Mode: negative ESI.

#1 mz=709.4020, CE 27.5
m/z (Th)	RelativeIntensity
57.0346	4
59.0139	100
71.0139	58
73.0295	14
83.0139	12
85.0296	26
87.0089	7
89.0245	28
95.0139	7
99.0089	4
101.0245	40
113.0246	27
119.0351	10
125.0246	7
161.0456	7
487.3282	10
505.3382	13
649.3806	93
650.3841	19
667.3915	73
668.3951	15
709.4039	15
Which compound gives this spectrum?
Ion formula C34H61O15-; adduct and structure open. (p = 0.99).
Peak assignments: m/z 709.4039 C34H61O15- (precursor) | m/z 667.3915 C32H59O14- (C2H2O lost) | m/z 649.3806 C32H57O13- (C2H4O2 lost) | m/z 505.3382 C26H49O9- | m/z 487.3282 C26H47O8- | m/z 161.0456 C6H9O5- | m/z 125.0246 C6H5O3- | m/z 119.0351 C4H7O4- | m/z 113.0246 C5H5O3- | m/z 101.0245 C4H5O3- | m/z 99.0089 C4H3O3- | m/z 95.0139 C5H3O2- | m/z 89.0245 C3H5O3- | m/z 87.0089 C3H3O3- | m/z 85.0296 C4H5O2- | m/z 83.0139 C4H3O2- | m/z 73.0295 C3H5O2- | m/z 71.0139 C3H3O2- | m/z 59.0139 C2H3O2- | m/z 57.0346 C3H5O-

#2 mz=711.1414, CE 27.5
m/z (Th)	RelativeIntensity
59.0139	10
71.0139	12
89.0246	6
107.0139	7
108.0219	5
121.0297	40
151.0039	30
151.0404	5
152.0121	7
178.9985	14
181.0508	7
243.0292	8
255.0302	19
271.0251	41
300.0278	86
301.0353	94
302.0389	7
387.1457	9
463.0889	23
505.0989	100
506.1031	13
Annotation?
C30H31O20-; most likely C30H32O20 as [M-H]-. No structure assigned. Class: Flavonoids. (p = 0.97).
Structure candidates for C30H32O20 [M-H]-, most likely first: O=C(O)CC(=O)OCC1OC(Oc2c(-c3ccc(OC4OC(CO)C(O)C(O)C4O)c(O)c3)oc3cc(O)cc(O)c3c2=O)C(O)C(O)C1O 0.12 | O=C(O)CC(=O)OCC1OC(Oc2cc(-c3oc4cc(O)cc(O)c4c(=O)c3OC3OC(CO)C(O)C(O)C3O)ccc2O)C(O)C(O)C1O (in silico) 0.06 | other 0.82
Peak assignments: m/z 505.0989 C23H21O13- | m/z 463.0889 C21H19O12- | m/z 387.1457 C21H23O7- | m/z 301.0353 C15H9O7- | m/z 300.0278 C15H8O7-• | m/z 181.0508 C9H9O4- | m/z 151.0404 C8H7O3- | m/z 121.0297 C7H5O2- | m/z 89.0246 C3H5O3- | m/z 71.0139 C3H3O2- | m/z 59.0139 C2H3O2-

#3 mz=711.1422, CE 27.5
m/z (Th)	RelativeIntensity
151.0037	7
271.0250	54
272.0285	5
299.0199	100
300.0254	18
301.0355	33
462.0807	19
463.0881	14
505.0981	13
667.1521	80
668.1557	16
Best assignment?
[M-H]- of C30H32O20: quercetin 3-O-(6''-malonyl-glucoside) 7-O-glucoside, O=C(O)CC(=O)OCC1OC(Oc2c(-c3ccc(O)c(O)c3)oc3cc(OC4OC(CO)C(O)C(O)C4O)cc(O)c3c2=O)C(O)C(O)C1O, or an isomer much like it. Class: Flavonoids. (p = 0.98).
Structure candidates for C30H32O20 [M-H]-, most likely first: quercetin 3-O-(6''-malonyl-glucoside) 7-O-glucoside, O=C(O)CC(=O)OCC1OC(Oc2c(-c3ccc(O)c(O)c3)oc3cc(OC4OC(CO)C(O)C(O)C4O)cc(O)c3c2=O)C(O)C(O)C1O 0.16 | O=C(O)CC(=O)OCC1OC(Oc2c(-c3ccc(OC4OC(CO)C(O)C(O)C4O)c(O)c3)oc3cc(O)cc(O)c3c2=O)C(O)C(O)C1O 0.08 | other 0.76
Peak assignments: m/z 667.1521 C29H31O18- (CO2 lost) | m/z 505.0981 C23H21O13- | m/z 463.0881 C21H19O12- | m/z 462.0807 C21H18O12-• | m/z 301.0355 C15H9O7-

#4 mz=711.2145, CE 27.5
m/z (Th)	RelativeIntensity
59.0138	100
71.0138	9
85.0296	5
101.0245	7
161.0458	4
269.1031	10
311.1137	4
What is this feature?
C32H39O18-; most likely C31H38O16 as [M+HCOO]-. No structure assigned. (p = 0.74).
Peak assignments: m/z 311.1137 C15H19O7- | m/z 269.1031 C13H17O6- | m/z 161.0458 C6H9O5- | m/z 101.0245 C4H5O3- | m/z 85.0296 C4H5O2- | m/z 71.0138 C3H3O2- | m/z 59.0138 C2H3O2-

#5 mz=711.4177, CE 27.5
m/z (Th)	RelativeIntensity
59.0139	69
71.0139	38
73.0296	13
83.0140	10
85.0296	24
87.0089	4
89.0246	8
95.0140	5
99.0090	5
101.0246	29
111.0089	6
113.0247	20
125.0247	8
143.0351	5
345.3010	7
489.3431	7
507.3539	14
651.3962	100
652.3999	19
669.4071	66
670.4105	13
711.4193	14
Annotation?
Ion formula C34H63O15-; adduct and structure open. (p = 0.97).
Peak assignments: m/z 711.4193 C34H63O15- (precursor) | m/z 669.4071 C32H61O14- (C2H2O lost) | m/z 651.3962 C32H59O13- (C2H4O2 lost) | m/z 507.3539 C26H51O9- | m/z 489.3431 C26H49O8- | m/z 345.3010 C20H41O4- | m/z 143.0351 C6H7O4- | m/z 125.0247 C6H5O3- | m/z 113.0247 C5H5O3- | m/z 111.0089 C5H3O3- | m/z 101.0246 C4H5O3- | m/z 99.0090 C4H3O3- | m/z 95.0140 C5H3O2- | m/z 89.0246 C3H5O3- | m/z 87.0089 C3H3O3- | m/z 85.0296 C4H5O2- | m/z 83.0140 C4H3O2- | m/z 73.0296 C3H5O2- | m/z 71.0139 C3H3O2- | m/z 59.0139 C2H3O2-

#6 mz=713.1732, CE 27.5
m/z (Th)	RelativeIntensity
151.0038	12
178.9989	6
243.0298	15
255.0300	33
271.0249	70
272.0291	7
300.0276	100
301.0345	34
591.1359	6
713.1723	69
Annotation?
C34H33O17-; most likely C34H34O17 as [M-H]-. No structure assigned. Class: Flavonoids. (p = 0.99).
Peak assignments: m/z 713.1723 C34H33O17- (precursor) | m/z 591.1359 C27H27O15- (C7H6O2 lost) | m/z 300.0276 C15H8O7-• | m/z 243.0298 C13H7O5-

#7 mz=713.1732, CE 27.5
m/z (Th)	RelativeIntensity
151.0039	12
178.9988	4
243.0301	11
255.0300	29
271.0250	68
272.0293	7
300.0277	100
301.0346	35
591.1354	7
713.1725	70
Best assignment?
C34H33O17-; most likely C34H34O17 as [M-H]-. No structure assigned. Class: Flavonoids. (p = 0.99).
Peak assignments: m/z 713.1725 C34H33O17- (precursor) | m/z 591.1354 C27H27O15- (C7H6O2 lost) | m/z 300.0277 C15H8O7-• | m/z 243.0301 C13H7O5-

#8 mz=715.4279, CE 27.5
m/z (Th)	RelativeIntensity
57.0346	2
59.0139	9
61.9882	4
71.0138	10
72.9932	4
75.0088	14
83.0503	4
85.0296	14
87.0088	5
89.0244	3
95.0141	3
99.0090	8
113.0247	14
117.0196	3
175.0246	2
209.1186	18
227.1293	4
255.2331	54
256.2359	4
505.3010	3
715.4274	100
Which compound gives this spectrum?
Ion formula C37H63O13-; adduct and structure open. (p = 0.97).
Peak assignments: m/z 715.4274 C37H63O13- (precursor) | m/z 255.2331 C16H31O2- | m/z 227.1293 C12H19O4- | m/z 209.1186 C12H17O3- | m/z 175.0246 C6H7O6- | m/z 117.0196 C4H5O4- | m/z 113.0247 C5H5O3- | m/z 99.0090 C4H3O3- | m/z 95.0141 C5H3O2- | m/z 89.0244 C3H5O3- | m/z 87.0088 C3H3O3- | m/z 85.0296 C4H5O2- | m/z 83.0503 C5H7O- | m/z 75.0088 C2H3O3- | m/z 72.9932 C2HO3- | m/z 71.0138 C3H3O2- | m/z 59.0139 C2H3O2- | m/z 57.0346 C3H5O-

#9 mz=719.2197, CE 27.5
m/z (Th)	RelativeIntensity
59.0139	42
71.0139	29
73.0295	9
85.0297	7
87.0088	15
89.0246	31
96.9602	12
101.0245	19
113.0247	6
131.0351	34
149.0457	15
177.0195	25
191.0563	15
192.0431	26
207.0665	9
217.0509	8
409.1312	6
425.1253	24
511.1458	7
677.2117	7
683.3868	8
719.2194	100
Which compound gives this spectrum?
Ion formula probably C34H39O17-. (p = 0.81).
Peak assignments: m/z 719.2194 C34H39O17- (precursor) | m/z 511.1458 C23H27O13- | m/z 425.1253 C23H21O8- | m/z 217.0509 C12H9O4- | m/z 207.0665 C11H11O4- | m/z 192.0431 C10H8O4-• | m/z 191.0563 C7H11O6- | m/z 177.0195 C9H5O4- | m/z 149.0457 C5H9O5- | m/z 131.0351 C5H7O4- | m/z 113.0247 C5H5O3- | m/z 101.0245 C4H5O3- | m/z 89.0246 C3H5O3- | m/z 87.0088 C3H3O3- | m/z 85.0297 C4H5O2- | m/z 73.0295 C3H5O2- | m/z 71.0139 C3H3O2- | m/z 59.0139 C2H3O2-

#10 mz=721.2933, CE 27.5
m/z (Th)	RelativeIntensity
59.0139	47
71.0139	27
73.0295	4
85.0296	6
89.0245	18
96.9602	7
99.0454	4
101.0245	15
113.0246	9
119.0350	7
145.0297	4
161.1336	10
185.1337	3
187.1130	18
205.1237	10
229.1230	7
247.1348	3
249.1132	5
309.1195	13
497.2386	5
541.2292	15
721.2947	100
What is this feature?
Level 4: C32H49O18-.
Peak assignments: m/z 721.2947 C32H49O18- (precursor) | m/z 541.2292 C26H37O12- (C6H12O6 lost) | m/z 497.2386 C25H37O10- | m/z 309.1195 C12H21O9- | m/z 249.1132 C14H17O4- | m/z 247.1348 C15H19O3- | m/z 229.1230 C15H17O2- | m/z 205.1237 C13H17O2- | m/z 187.1130 C13H15O- | m/z 185.1337 C14H17- | m/z 161.1336 C12H17- | m/z 145.0297 C9H5O2- | m/z 119.0350 C4H7O4- | m/z 113.0246 C5H5O3- | m/z 101.0245 C4H5O3- | m/z 99.0454 C5H7O2- | m/z 89.0245 C3H5O3- | m/z 85.0296 C4H5O2- | m/z 73.0295 C3H5O2- | m/z 71.0139 C3H3O2- | m/z 59.0139 C2H3O2-

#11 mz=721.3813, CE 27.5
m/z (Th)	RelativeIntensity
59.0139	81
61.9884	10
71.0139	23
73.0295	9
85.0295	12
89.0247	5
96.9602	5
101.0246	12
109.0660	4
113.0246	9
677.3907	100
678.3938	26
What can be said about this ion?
C38H57O13-; most likely C38H58O13 as [M-H]-. No structure assigned. (p = 0.93).
Peak assignments: m/z 677.3907 C37H57O11- (CO2 lost) | m/z 113.0246 C5H5O3- | m/z 109.0660 C7H9O- | m/z 101.0246 C4H5O3- | m/z 89.0247 C3H5O3- | m/z 85.0295 C4H5O2- | m/z 73.0295 C3H5O2- | m/z 71.0139 C3H3O2- | m/z 59.0139 C2H3O2-

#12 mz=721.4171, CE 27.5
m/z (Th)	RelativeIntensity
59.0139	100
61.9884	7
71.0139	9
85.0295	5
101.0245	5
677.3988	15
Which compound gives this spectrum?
C39H61O12-; most likely C39H62O12 as [M-H]-. No structure assigned. (p = 0.94).
Peak assignments: m/z 101.0245 C4H5O3- | m/z 85.0295 C4H5O2- | m/z 71.0139 C3H3O2- | m/z 59.0139 C2H3O2-

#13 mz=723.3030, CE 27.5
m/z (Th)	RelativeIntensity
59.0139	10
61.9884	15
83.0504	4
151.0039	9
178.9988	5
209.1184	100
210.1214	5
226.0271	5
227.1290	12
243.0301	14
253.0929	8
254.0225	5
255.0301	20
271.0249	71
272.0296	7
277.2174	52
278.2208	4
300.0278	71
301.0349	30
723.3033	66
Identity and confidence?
Ion formula C39H47O13-; adduct and structure open. (p = 0.91).
Peak assignments: m/z 723.3033 C39H47O13- (precursor) | m/z 301.0349 C15H9O7- | m/z 300.0278 C15H8O7-• | m/z 277.2174 C18H29O2- | m/z 253.0929 C9H17O8- | m/z 243.0301 C13H7O5- | m/z 227.1290 C12H19O4- | m/z 209.1184 C12H17O3- | m/z 83.0504 C5H7O- | m/z 59.0139 C2H3O2-

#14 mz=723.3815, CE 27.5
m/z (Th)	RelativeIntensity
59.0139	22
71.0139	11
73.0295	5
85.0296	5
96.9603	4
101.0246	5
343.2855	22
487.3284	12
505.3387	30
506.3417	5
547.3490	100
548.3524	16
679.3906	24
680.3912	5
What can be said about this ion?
Ion formula probably C34H59O16-. (p = 0.77).
Peak assignments: m/z 679.3906 C33H59O14- (CO2 lost) | m/z 547.3490 C28H51O10- (C6H8O6 lost) | m/z 505.3387 C26H49O9- | m/z 487.3284 C26H47O8- | m/z 343.2855 C20H39O4- | m/z 101.0246 C4H5O3- | m/z 85.0296 C4H5O2- | m/z 73.0295 C3H5O2- | m/z 71.0139 C3H3O2- | m/z 59.0139 C2H3O2-

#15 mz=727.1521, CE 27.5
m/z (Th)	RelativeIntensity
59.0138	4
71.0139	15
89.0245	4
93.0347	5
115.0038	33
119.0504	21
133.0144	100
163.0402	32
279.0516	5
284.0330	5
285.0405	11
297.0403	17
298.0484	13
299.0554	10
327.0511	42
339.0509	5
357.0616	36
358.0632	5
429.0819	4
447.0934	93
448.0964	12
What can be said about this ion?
C34H31O18-; most likely C34H32O18 as [M-H]-. No structure assigned. (p = 0.95).
Peak assignments: m/z 447.0934 C21H19O11- | m/z 357.0616 C18H13O8- | m/z 339.0509 C18H11O7- | m/z 327.0511 C17H11O7- | m/z 298.0484 C16H10O6-• | m/z 297.0403 C16H9O6- | m/z 285.0405 C15H9O6- | m/z 279.0516 C13H11O7- | m/z 163.0402 C9H7O3- | m/z 133.0144 C4H5O5- | m/z 119.0504 C8H7O- | m/z 115.0038 C4H3O4- | m/z 93.0347 C6H5O- | m/z 89.0245 C3H5O3- | m/z 71.0139 C3H3O2- | m/z 59.0138 C2H3O2-

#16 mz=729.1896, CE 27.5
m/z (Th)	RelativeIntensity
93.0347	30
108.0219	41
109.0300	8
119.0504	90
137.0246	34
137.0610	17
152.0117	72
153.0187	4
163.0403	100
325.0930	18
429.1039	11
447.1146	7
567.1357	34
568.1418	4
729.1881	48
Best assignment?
Ion formula probably C31H37O20-. (p = 0.81).
Peak assignments: m/z 729.1881 C31H37O20- (precursor) | m/z 567.1357 C25H27O15- (C6H10O5 lost) | m/z 447.1146 C18H23O13- | m/z 429.1039 C18H21O12- | m/z 325.0930 C15H17O8- | m/z 163.0403 C9H7O3- | m/z 153.0187 C7H5O4- | m/z 152.0117 C7H4O4-• | m/z 137.0610 C8H9O2- | m/z 137.0246 C7H5O3- | m/z 119.0504 C8H7O- | m/z 109.0300 C6H5O2- | m/z 108.0219 C6H4O2-• | m/z 93.0347 C6H5O-

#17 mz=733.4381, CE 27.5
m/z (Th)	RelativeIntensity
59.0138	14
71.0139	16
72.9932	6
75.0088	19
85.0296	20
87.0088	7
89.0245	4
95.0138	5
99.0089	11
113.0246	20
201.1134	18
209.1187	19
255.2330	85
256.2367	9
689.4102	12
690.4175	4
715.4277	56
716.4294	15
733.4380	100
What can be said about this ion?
Ion formula probably C37H65O14-. (p = 0.81).
Peak assignments: m/z 733.4380 C37H65O14- (precursor) | m/z 715.4277 C37H63O13- (H2O lost) | m/z 255.2330 C16H31O2- | m/z 209.1187 C12H17O3- | m/z 201.1134 C10H17O4- | m/z 113.0246 C5H5O3- | m/z 99.0089 C4H3O3- | m/z 95.0138 C5H3O2- | m/z 89.0245 C3H5O3- | m/z 87.0088 C3H3O3- | m/z 85.0296 C4H5O2- | m/z 75.0088 C2H3O3- | m/z 72.9932 C2HO3- | m/z 71.0139 C3H3O2- | m/z 59.0138 C2H3O2-

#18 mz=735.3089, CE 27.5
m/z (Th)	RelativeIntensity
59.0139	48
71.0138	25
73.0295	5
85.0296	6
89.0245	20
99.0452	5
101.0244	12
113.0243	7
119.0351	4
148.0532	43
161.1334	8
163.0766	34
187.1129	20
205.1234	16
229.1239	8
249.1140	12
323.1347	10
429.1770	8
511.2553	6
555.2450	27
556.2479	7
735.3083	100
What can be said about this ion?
Level 4: C33H51O18-.
Peak assignments: m/z 735.3083 C33H51O18- (precursor) | m/z 555.2450 C27H39O12- (C6H12O6 lost) | m/z 511.2553 C26H39O10- | m/z 429.1770 C20H29O10- | m/z 323.1347 C13H23O9- | m/z 249.1140 C14H17O4- | m/z 229.1239 C15H17O2- | m/z 205.1234 C13H17O2- | m/z 187.1129 C13H15O- | m/z 163.0766 C10H11O2- | m/z 161.1334 C12H17- | m/z 148.0532 C9H8O2-• | m/z 119.0351 C4H7O4- | m/z 113.0243 C5H5O3- | m/z 101.0244 C4H5O3- | m/z 99.0452 C5H7O2- | m/z 89.0245 C3H5O3- | m/z 85.0296 C4H5O2- | m/z 73.0295 C3H5O2- | m/z 71.0138 C3H3O2- | m/z 59.0139 C2H3O2-

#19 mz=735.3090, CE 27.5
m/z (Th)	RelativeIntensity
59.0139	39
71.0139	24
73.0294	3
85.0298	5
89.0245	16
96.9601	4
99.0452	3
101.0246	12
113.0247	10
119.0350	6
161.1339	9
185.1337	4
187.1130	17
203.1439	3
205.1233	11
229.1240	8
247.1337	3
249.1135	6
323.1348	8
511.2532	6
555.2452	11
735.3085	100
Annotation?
The ion is best explained as C33H51O18-.
Peak assignments: m/z 735.3085 C33H51O18- (precursor) | m/z 555.2452 C27H39O12- (C6H12O6 lost) | m/z 323.1348 C13H23O9- | m/z 249.1135 C14H17O4- | m/z 247.1337 C15H19O3- | m/z 229.1240 C15H17O2- | m/z 205.1233 C13H17O2- | m/z 203.1439 C14H19O- | m/z 187.1130 C13H15O- | m/z 185.1337 C14H17- | m/z 161.1339 C12H17- | m/z 119.0350 C4H7O4- | m/z 113.0247 C5H5O3- | m/z 101.0246 C4H5O3- | m/z 99.0452 C5H7O2- | m/z 89.0245 C3H5O3- | m/z 85.0298 C4H5O2- | m/z 73.0294 C3H5O2- | m/z 71.0139 C3H3O2- | m/z 59.0139 C2H3O2-

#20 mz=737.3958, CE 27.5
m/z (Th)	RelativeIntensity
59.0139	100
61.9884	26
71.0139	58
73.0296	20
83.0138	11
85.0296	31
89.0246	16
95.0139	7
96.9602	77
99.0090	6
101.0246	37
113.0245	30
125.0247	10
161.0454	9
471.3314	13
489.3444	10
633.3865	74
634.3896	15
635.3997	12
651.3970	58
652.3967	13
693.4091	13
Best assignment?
Ion formula C35H61O16-; adduct and structure open. (p = 0.91).
Peak assignments: m/z 693.4091 C34H61O14- (CO2 lost) | m/z 651.3970 C32H59O13- (C3H2O3 lost) | m/z 633.3865 C32H57O12- (C3H4O4 lost) | m/z 489.3444 C26H49O8- | m/z 161.0454 C6H9O5- | m/z 125.0247 C6H5O3- | m/z 113.0245 C5H5O3- | m/z 101.0246 C4H5O3- | m/z 99.0090 C4H3O3- | m/z 95.0139 C5H3O2- | m/z 89.0246 C3H5O3- | m/z 85.0296 C4H5O2- | m/z 83.0138 C4H3O2- | m/z 73.0296 C3H5O2- | m/z 71.0139 C3H3O2- | m/z 59.0139 C2H3O2-

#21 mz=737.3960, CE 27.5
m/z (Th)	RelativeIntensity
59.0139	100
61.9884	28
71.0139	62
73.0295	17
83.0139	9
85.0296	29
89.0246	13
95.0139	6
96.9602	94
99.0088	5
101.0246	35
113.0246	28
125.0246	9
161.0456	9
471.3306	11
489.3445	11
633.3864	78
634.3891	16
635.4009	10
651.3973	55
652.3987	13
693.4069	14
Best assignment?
Ion formula C35H61O16-; adduct and structure open. (p = 0.91).
Peak assignments: m/z 693.4069 C34H61O14- (CO2 lost) | m/z 651.3973 C32H59O13- (C3H2O3 lost) | m/z 635.4009 C32H59O12- (C3H2O4 lost) | m/z 633.3864 C32H57O12- (C3H4O4 lost) | m/z 489.3445 C26H49O8- | m/z 161.0456 C6H9O5- | m/z 125.0246 C6H5O3- | m/z 113.0246 C5H5O3- | m/z 101.0246 C4H5O3- | m/z 99.0088 C4H3O3- | m/z 95.0139 C5H3O2- | m/z 89.0246 C3H5O3- | m/z 85.0296 C4H5O2- | m/z 83.0139 C4H3O2- | m/z 73.0295 C3H5O2- | m/z 71.0139 C3H3O2- | m/z 59.0139 C2H3O2-

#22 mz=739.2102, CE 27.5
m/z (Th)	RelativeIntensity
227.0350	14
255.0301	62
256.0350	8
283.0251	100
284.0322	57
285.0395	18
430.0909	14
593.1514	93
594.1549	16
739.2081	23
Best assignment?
[M-H]- of Kaempferol-3-Glucoside-2''-Rhamnoside-7-Rhamnoside (C33H40O19); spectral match. CC1OC(Oc2cc(O)c3c(=O)c(OC4OC(CO)C(O)C(O)C4OC4OC(C)C(O)C(O)C4O)c(-c4ccc(O)cc4)oc3c2)C(O)C(O)C1O Could also be Kaempferol-3-O-robinoside-7-O-rhamnoside (CC1OC(OCC2OC(Oc3c(-c4ccc(O)cc4)oc4cc(OC5OC(C)C(O)C(O)C5O)cc(O)c4c3=O)C(O)C(O)C2O)C(O)C(O)C1O). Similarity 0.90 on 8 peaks.
Peak assignments: m/z 739.2081 C33H39O19- (precursor) | m/z 593.1514 C27H29O15- (C6H10O4 lost) | m/z 430.0909 C21H18O10-• | m/z 284.0322 C15H8O6-•

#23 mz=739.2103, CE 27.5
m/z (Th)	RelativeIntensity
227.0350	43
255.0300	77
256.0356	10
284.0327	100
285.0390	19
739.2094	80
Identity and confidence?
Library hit: Clitorin; C33H40O19; [M-H]-; C1(Oc2c(-c3ccc(O)cc3)oc3cc(O)cc(O)c3c2=O)OC(COC2OC(C)C(O)C(O)C2O)C(O)C(O)C1OC1OC(C)C(O)C(O)C1O. No standard was run, so an isomer is possible.
Peak assignments: m/z 739.2094 C33H39O19- (precursor) | m/z 284.0327 C15H8O6-• | m/z 227.0350 C13H7O4-

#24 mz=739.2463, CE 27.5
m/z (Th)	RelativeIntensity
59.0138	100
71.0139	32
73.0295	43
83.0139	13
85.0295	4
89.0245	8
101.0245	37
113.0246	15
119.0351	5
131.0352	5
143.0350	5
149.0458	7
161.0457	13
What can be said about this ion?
Ion formula C34H43O18-; adduct and structure open. (p = 0.93).
Peak assignments: m/z 161.0457 C6H9O5- | m/z 149.0458 C5H9O5- | m/z 143.0350 C6H7O4- | m/z 131.0352 C5H7O4- | m/z 119.0351 C4H7O4- | m/z 113.0246 C5H5O3- | m/z 101.0245 C4H5O3- | m/z 89.0245 C3H5O3- | m/z 85.0295 C4H5O2- | m/z 83.0139 C4H3O2- | m/z 73.0295 C3H5O2- | m/z 71.0139 C3H3O2- | m/z 59.0138 C2H3O2-

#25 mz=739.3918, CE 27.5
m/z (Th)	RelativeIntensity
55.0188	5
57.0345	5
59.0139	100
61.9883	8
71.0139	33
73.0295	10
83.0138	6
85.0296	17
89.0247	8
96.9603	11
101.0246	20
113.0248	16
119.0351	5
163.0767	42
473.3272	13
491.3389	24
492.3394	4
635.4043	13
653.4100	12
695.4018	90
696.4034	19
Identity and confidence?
C38H59O14-; most likely C38H60O14 as [M-H]-. No structure assigned. (p = 0.90).
Peak assignments: m/z 695.4018 C37H59O12- (CO2 lost) | m/z 491.3389 C29H47O6- | m/z 473.3272 C29H45O5- | m/z 163.0767 C10H11O2- | m/z 119.0351 C4H7O4- | m/z 113.0248 C5H5O3- | m/z 101.0246 C4H5O3- | m/z 89.0247 C3H5O3- | m/z 85.0296 C4H5O2- | m/z 83.0138 C4H3O2- | m/z 73.0295 C3H5O2- | m/z 71.0139 C3H3O2- | m/z 59.0139 C2H3O2- | m/z 57.0345 C3H5O- | m/z 55.0188 C3H3O-

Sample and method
Species named by the depositors: Amorpha fruticosa
Acquired on: Q Exactive
Study: Reference metabolome of Amorpha fruticosa, several tissues, redundant spectra removed
